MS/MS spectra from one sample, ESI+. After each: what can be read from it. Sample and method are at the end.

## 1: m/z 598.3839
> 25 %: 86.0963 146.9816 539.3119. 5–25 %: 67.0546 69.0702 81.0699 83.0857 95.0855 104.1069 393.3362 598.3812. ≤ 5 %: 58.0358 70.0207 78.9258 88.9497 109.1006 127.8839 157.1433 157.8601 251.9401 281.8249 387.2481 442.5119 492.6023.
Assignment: Ion C30H58NNaO7P+, likely [M+Na]+ of C30H58NO7P; structure open. Class: Glycerophospholipids. Elutes at 7.2 min.
Peak assignments: 67.0546 C5H7+; 69.0702 C5H9+; 81.0699 C6H9+; 83.0857 C6H11+; 86.0963 C5H12N+; 95.0855 C7H11+; 104.1069 C5H14NO+; 109.1006 C8H13+; 146.9816 C2H5NaO4P+; 393.3362 C25H45O3+; 539.3119 C27H49NaO7P+ (C3H9N lost); 598.3812 precursor

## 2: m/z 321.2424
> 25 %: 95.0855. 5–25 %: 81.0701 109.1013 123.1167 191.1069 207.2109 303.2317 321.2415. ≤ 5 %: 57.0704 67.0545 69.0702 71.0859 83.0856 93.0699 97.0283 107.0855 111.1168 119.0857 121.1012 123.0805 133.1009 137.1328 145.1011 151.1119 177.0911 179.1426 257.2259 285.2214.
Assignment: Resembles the [M+H-H2O]+ spectrum of FA 20:2;O (m/z 307.2632); the precursor differs by +O -H2. Ion formula C20H33O3+. Treat the relationship as a lead only. Elutes at 7.8 min.
Peak assignments: 57.0704 C4H9+; 67.0545 C5H7+; 69.0702 C5H9+; 71.0859 C5H11+; 81.0701 C6H9+; 83.0856 C6H11+; 93.0699 C7H9+; 95.0855 C7H11+; 107.0855 C8H11+; 109.1013 C8H13+; 111.1168 C8H15+; 119.0857 C9H11+; 121.1012 C9H13+; 123.0805 C8H11O+ (C12H22O2 lost); 123.1167 C9H15+ (C11H18O3 lost); 133.1009 C10H13+ (C10H20O3 lost); 137.1328 C10H17+ (C10H16O3 lost); 145.1011 C11H13+ (C9H20O3 lost); 151.1119 C10H15O+ (C10H18O2 lost); 177.0911 C11H13O2+ (C9H20O lost); 179.1426 C12H19O+ (C8H14O2 lost); 191.1069 C12H15O2+ (C8H18O lost); 285.2214 C20H29O+ (2 H2O lost); 303.2317 C20H31O2+ (H2O lost); 321.2415 precursor

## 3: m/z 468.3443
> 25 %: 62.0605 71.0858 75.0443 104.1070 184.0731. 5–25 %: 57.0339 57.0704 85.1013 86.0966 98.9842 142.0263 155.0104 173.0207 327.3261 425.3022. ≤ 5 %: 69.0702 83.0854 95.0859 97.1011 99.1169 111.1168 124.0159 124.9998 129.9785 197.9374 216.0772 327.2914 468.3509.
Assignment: Composition C23H51NO6P+; not identified further. Class: Glycerophospholipids. Elutes at 6.9 min.
Peak assignments: 57.0339 C3H5O+; 57.0704 C4H9+; 62.0605 C2H8NO+; 71.0858 C5H11+; 75.0443 C3H7O2+; 85.1013 C6H13+; 86.0966 C5H12N+; 97.1011 C7H13+; 98.9842 H4O4P+; 104.1070 C5H14NO+; 142.0263 C2H9NO4P+; 155.0104 C3H8O5P+; 173.0207 C3H10O6P+; 184.0731 C5H15NO4P+; 327.3261 C21H43O2+ (C2H8NO4P lost); 425.3022 C21H46O6P+ (C2H5N lost)

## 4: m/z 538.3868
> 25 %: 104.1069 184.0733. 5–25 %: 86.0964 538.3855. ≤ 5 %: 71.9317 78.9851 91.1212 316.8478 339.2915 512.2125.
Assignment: Level 3: LPC 19:0 | C27H56NO7P | [M+H]+. Elutes at 7.2 min.
Peak assignments: 86.0964 C5H12N+; 104.1069 C5H14NO+; 184.0733 C5H15NO4P+; 538.3855 precursor

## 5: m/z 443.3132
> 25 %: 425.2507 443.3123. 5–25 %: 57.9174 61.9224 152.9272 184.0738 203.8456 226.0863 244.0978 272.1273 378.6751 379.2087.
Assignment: Not annotated. Elutes at 7.7 min.

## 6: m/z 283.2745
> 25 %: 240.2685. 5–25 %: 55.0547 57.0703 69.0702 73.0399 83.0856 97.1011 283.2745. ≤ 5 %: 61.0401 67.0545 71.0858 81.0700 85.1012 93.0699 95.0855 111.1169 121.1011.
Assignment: Ion C17H35N2O+, likely [M+H]+ of C17H34N2O; structure open. Elutes at 7.2 min.
Ranked candidates for C17H34N2O [M+H]+: [(Z)-hexadec-7-enyl]urea, CCCCCCCCC=CCCCCCCNC(N)=O, p=30%; none of these, p=70%
Peak assignments: 55.0547 C4H7+; 57.0703 C4H9+; 69.0702 C5H9+; 71.0858 C5H11+; 73.0399 C2H5N2O+; 83.0856 C6H11+; 97.1011 C7H13+ (C10H22N2O lost); 240.2685 C16H34N+ (HNCO lost); 283.2745 precursor

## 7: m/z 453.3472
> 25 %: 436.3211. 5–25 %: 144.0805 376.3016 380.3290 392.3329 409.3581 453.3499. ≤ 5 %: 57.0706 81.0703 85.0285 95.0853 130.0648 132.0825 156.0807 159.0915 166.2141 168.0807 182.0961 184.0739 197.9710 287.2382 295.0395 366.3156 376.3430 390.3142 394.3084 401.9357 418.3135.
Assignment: Composition C29H45N2O2+; not identified further. Elutes at 7.8 min.
Peak assignments: 85.0285 C4H5O2+; 130.0648 C9H8N+; 144.0805 C10H10N+; 159.0915 C10H11N2+; 366.3156 C26H40N+ (C3H5NO2 lost); 390.3142 C28H40N+ (CH5NO2 lost); 409.3581 C28H45N2+ (CO2 lost); 436.3211 C29H42NO2+ (NH3 lost); 453.3499 precursor

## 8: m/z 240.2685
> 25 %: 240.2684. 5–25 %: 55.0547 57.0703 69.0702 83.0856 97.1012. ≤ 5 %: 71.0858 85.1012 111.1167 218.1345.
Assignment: Composition C16H34N+; not identified further. Possibly an in-source product of scan 6. Elutes at 7.2 min.
Peak assignments: 55.0547 C4H7+ (C12H27N lost); 57.0703 C4H9+ (C12H25N lost); 69.0702 C5H9+ (C11H25N lost); 71.0858 C5H11+ (C11H23N lost); 83.0856 C6H11+ (C10H23N lost); 85.1012 C6H13+ (C10H21N lost); 97.1012 C7H13+ (C9H21N lost); 111.1167 C8H15+ (C8H19N lost); 240.2684 precursor

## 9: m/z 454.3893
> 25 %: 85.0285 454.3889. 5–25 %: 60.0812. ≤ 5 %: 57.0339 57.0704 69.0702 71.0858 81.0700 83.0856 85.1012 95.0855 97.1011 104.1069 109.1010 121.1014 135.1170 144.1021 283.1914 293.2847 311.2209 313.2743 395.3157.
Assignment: Fragments are those of a acylcarnitine. Mass fits CAR 20:1, C27H51NO4, as [M+H]+. Double-bond position and branching are not determined. Elutes at 7.7 min.
Peak assignments: 60.0812 C3H10N+; 85.0285 C4H5O2+; 454.3889 precursor

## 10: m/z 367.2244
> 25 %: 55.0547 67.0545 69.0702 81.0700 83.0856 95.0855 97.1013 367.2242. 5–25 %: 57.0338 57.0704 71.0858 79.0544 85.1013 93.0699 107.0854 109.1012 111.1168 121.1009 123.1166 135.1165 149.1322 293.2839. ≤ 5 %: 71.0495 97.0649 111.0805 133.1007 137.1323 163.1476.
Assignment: Composition C22H32NaO3+; not identified further. This ion alone may not settle the call. Elutes at 7.0 min.
Peak assignments: 55.0547 C4H7+; 57.0338 C3H5O+; 57.0704 C4H9+; 67.0545 C5H7+; 69.0702 C5H9+; 71.0495 C4H7O+; 71.0858 C5H11+; 79.0544 C6H7+; 81.0700 C6H9+; 83.0856 C6H11+; 85.1013 C6H13+; 93.0699 C7H9+; 95.0855 C7H11+; 97.0649 C6H9O+; 97.1013 C7H13+; 107.0854 C8H11+; 109.1012 C8H13+; 111.0805 C7H11O+; 111.1168 C8H15+; 121.1009 C9H13+; 123.1166 C9H15+; 133.1007 C10H13+; 135.1165 C10H15+; 137.1323 C10H17+; 149.1322 C11H17+; 163.1476 C12H19+; 367.2242 precursor

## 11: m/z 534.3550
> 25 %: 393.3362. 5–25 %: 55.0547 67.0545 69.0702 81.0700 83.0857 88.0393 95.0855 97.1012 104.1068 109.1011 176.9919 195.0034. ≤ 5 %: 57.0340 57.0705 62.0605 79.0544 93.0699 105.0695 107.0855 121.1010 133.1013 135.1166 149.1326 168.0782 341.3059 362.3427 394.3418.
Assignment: lysophosphatidylethanolamine; LPE 22:2; C27H52NO7P; [M+H]+. Elutes at 7.1 min.
Peak assignments: 55.0547 C4H7+; 67.0545 C5H7+; 69.0702 C5H9+; 81.0700 C6H9+; 83.0857 C6H11+; 88.0393 C3H6NO2+; 93.0699 C7H9+; 95.0855 C7H11+; 97.1012 C7H13+; 109.1011 C8H13+; 341.3059 C21H41O3+ (C6H12NO4P lost); 393.3362 C25H45O3+ (C2H8NO4P lost)

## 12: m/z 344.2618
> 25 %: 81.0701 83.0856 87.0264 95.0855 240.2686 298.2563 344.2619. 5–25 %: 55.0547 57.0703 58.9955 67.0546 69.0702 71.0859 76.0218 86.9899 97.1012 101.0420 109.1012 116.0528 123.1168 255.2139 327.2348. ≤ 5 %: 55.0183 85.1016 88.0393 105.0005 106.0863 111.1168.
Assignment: Ion C19H38NO2S+, likely [M+H]+ of C19H37NO2S; structure open. Class: Carboxylic acids and derivatives. Elutes at 7.1 min.
Ranked candidates for C19H37NO2S [M+H]+: CCCCCCCCCCCCCCCC1NC(C(=O)O)CS1 (in silico), p=21%; none of these, p=79%
Peak assignments: 55.0183 C3H3O+; 55.0547 C4H7+; 57.0703 C4H9+; 58.9955 C2H3S+; 67.0546 C5H7+; 69.0702 C5H9+; 71.0859 C5H11+; 76.0218 C2H6NS+; 81.0701 C6H9+; 83.0856 C6H11+; 85.1016 C6H13+; 86.9899 C3H3OS+; 87.0264 C4H7S+; 88.0393 C3H6NO2+; 95.0855 C7H11+; 97.1012 C7H13+; 101.0420 C5H9S+; 105.0005 C3H5O2S+; 106.0863 C4H12NO2+; 109.1012 C8H13+; 111.1168 C8H15+; 116.0528 C5H10NS+; 123.1168 C9H15+; 240.2686 C16H34N+ (C3H4O2S lost); 255.2139 C16H31S+ (C3H7NO2 lost); 298.2563 C18H36NS+ (CH2O2 lost); 327.2348 C19H35O2S+ (NH3 lost); 344.2619 precursor

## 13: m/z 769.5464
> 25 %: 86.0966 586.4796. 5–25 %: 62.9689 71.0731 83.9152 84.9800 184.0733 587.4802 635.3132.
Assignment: No confident match or formula. Elutes at 7.6 min.

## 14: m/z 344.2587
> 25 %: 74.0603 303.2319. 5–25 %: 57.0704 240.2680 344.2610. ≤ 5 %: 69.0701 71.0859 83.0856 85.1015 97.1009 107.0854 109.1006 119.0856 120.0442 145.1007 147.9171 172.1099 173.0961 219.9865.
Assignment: Tentative composition C22H34NO2+. Elutes at 7.8 min.
Peak assignments: 57.0704 C4H9+; 74.0603 C3H8NO+; 303.2319 C20H31O2+ (C2H3N lost); 344.2610 precursor

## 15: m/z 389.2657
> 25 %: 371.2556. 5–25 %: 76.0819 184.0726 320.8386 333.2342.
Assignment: Tentative composition C22H38NaO4+. Elutes at 7.1 min.
Peak assignments: 184.0726 C9H12O4+•; 371.2556 C22H36NaO3+ (H2O lost)

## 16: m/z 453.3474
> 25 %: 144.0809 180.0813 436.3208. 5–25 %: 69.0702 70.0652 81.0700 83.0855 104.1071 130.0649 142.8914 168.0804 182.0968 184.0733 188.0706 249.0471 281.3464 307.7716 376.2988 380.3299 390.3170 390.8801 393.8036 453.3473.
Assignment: Tentative composition C29H45N2O2+. Elutes at 7.1 min.
Ranked candidates for C29H44N2O2 [M+H]+: CCCCCC=CCC=CCCCCCCCCNC(Cc1c[nH]c2ccccc12)C(=O)O, p=24%; CCCCCCCCC=CCCCCCCCC1NC(C(=O)O)Cc2c1[nH]c1ccccc21 (in silico), p=6%; none of these, p=70%
Peak assignments: 69.0702 C5H9+; 70.0652 C4H8N+; 81.0700 C6H9+; 83.0855 C6H11+; 104.1071 C5H14NO+; 130.0649 C9H8N+; 144.0809 C10H10N+; 168.0804 C12H10N+; 180.0813 C13H10N+; 182.0968 C13H12N+; 188.0706 C11H10NO2+; 376.2988 C27H38N+ (C2H7NO2 lost); 380.3299 C27H42N+ (C2H3NO2 lost); 436.3208 C29H42NO2+ (NH3 lost); 453.3473 precursor

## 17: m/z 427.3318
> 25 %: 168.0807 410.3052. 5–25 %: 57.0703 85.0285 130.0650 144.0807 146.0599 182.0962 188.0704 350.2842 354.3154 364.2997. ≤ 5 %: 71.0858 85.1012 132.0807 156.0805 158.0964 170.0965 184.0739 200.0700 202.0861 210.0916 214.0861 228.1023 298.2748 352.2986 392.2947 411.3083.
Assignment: Composition C27H43N2O2+; not identified further. Elutes at 6.9 min.
Peak assignments: 57.0703 C4H9+; 71.0858 C5H11+; 85.0285 C4H5O2+; 130.0650 C9H8N+; 144.0807 C10H10N+; 146.0599 C9H8NO+; 168.0807 C12H10N+; 182.0962 C13H12N+; 188.0704 C11H10NO2+; 350.2842 C25H36N+ (C2H7NO2 lost); 354.3154 C25H40N+ (C2H3NO2 lost); 364.2997 C26H38N+ (CH5NO2 lost); 410.3052 C27H40NO2+ (NH3 lost)

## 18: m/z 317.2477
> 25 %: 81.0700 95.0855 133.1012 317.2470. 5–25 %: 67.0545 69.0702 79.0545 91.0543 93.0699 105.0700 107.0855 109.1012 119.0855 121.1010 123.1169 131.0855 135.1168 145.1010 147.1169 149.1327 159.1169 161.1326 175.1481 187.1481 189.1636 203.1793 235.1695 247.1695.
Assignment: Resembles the [M+H]+ spectrum of FA 22:5 (m/z 331.2632); the precursor differs by -CH2. Likely C21H32O2, observed as [M+H]+. Probably one CH2 fewer (demethylated form or lower homolog); the site is not known. Elutes at 7.7 min.
Peak assignments: 67.0545 C5H7+; 69.0702 C5H9+; 79.0545 C6H7+; 81.0700 C6H9+; 91.0543 C7H7+; 93.0699 C7H9+; 95.0855 C7H11+; 105.0700 C8H9+; 107.0855 C8H11+; 109.1012 C8H13+; 119.0855 C9H11+ (C12H22O2 lost); 121.1010 C9H13+ (C12H20O2 lost); 123.1169 C9H15+ (C12H18O2 lost); 131.0855 C10H11+ (C11H22O2 lost); 133.1012 C10H13+ (C11H20O2 lost); 135.1168 C10H15+ (C11H18O2 lost); 145.1010 C11H13+ (C10H20O2 lost); 147.1169 C11H15+ (C10H18O2 lost); 149.1327 C11H17+ (C10H16O2 lost); 159.1169 C12H15+ (C9H18O2 lost); 161.1326 C12H17+ (C9H16O2 lost); 175.1481 C13H19+ (C8H14O2 lost); 187.1481 C14H19+ (C7H14O2 lost); 189.1636 C14H21+ (C7H12O2 lost); 203.1793 C15H23+ (C6H10O2 lost); 235.1695 C15H23O2+ (C6H10 lost); 247.1695 C16H23O2+ (C5H10 lost); 317.2470 precursor

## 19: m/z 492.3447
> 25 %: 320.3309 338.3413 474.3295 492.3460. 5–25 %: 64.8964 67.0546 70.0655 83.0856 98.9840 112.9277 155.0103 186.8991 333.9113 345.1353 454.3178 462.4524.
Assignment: Composition C25H51NO6P+; not identified further. Class: Glycerophospholipids. Elutes at 7.3 min.
Peak assignments: 67.0546 C5H7+; 70.0655 C4H8N+; 83.0856 C6H11+; 98.9840 H4O4P+; 155.0103 C3H8O5P+; 320.3309 C22H42N+ (C3H9O6P lost); 338.3413 C22H44NO+ (C3H7O5P lost); 492.3460 precursor

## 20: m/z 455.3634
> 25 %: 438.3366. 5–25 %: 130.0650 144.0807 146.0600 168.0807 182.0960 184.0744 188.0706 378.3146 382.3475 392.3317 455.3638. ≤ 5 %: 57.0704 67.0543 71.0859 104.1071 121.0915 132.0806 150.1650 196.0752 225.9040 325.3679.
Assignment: Ion C29H47N2O2+, likely [M+H]+ of C29H46N2O2; structure open. Elutes at 7.6 min.
Ranked candidates for C29H46N2O2 [M+H]+: CCCCCCCCCCCCCCCCCC1NC(C(=O)O)Cc2c1[nH]c1ccccc21 (in silico), p=20%; none of these, p=80%
Peak assignments: 130.0650 C9H8N+; 144.0807 C10H10N+; 146.0600 C9H8NO+; 168.0807 C12H10N+; 182.0960 C13H12N+; 188.0706 C11H10NO2+; 378.3146 C27H40N+ (C2H7NO2 lost); 382.3475 C27H44N+ (C2H3NO2 lost); 392.3317 C28H42N+ (CH5NO2 lost); 438.3366 C29H44NO2+ (NH3 lost); 455.3638 precursor

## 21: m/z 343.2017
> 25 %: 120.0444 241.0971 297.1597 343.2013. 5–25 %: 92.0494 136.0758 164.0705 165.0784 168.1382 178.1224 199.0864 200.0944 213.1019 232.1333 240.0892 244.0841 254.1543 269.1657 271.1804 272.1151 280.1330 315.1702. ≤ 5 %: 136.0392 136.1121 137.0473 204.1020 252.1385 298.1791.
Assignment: Ion C20H27N2O3+, likely [M+H]+ of C20H26N2O3; structure open. Elutes at 6.9 min.
Peak assignments: 92.0494 C6H6N+; 120.0444 C7H6NO+; 136.0392 C7H6NO2+; 136.0758 C8H10NO+; 136.1121 C9H14N+; 164.0705 C9H10NO2+ (C11H17NO lost); 165.0784 C9H11NO2+•; 168.1382 C10H18NO+ (C10H9NO2 lost); 178.1224 C11H16NO+ (C9H11NO2 lost); 199.0864 C12H11N2O+ (C8H16O2 lost); 204.1020 C12H14NO2+ (C8H13NO lost); 213.1019 C13H13N2O+ (C7H14O2 lost); 232.1333 C14H18NO2+ (C6H9NO lost); 240.0892 C14H12N2O2+•; 241.0971 C14H13N2O2+ (C6H14O lost); 254.1543 C17H20NO+ (C3H7NO2 lost); 269.1657 C17H21N2O+ (C3H6O2 lost); 271.1804 C17H23N2O+ (C3H4O2 lost); 272.1151 C15H16N2O3+•; 280.1330 C18H18NO2+ (C2H9NO lost); 297.1597 C18H21N2O2+ (C2H6O lost); 298.1791 C19H24NO2+ (CH3NO lost); 315.1702 C18H23N2O3+ (C2H4 lost); 343.2013 precursor

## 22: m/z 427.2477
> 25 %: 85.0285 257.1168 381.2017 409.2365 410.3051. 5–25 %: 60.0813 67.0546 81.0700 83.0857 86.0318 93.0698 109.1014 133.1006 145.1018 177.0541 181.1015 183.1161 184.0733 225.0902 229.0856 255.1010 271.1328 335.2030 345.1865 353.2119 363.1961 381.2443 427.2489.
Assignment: Composition C26H35O5+; not identified further. Elutes at 7.1 min.
Peak assignments: 67.0546 C5H7+; 81.0700 C6H9+; 83.0857 C6H11+; 85.0285 C4H5O2+; 93.0698 C7H9+; 109.1014 C8H13+; 133.1006 C10H13+; 145.1018 C11H13+; 177.0541 C10H9O3+; 181.1015 C14H13+; 183.1161 C14H15+; 184.0733 C9H12O4+•; 225.0902 C15H13O2+; 229.0856 C14H13O3+ (C12H22O2 lost); 255.1010 C16H15O3+ (C10H20O2 lost); 257.1168 C16H17O3+ (C10H18O2 lost); 271.1328 C17H19O3+ (C9H16O2 lost); 353.2119 C23H29O3+ (C3H6O2 lost); 363.1961 C24H27O3+ (C2H8O2 lost); 409.2365 C26H33O4+ (H2O lost); 427.2489 precursor

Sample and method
Source given for the study: environmental samples
Instrument: Q Exactive
Method: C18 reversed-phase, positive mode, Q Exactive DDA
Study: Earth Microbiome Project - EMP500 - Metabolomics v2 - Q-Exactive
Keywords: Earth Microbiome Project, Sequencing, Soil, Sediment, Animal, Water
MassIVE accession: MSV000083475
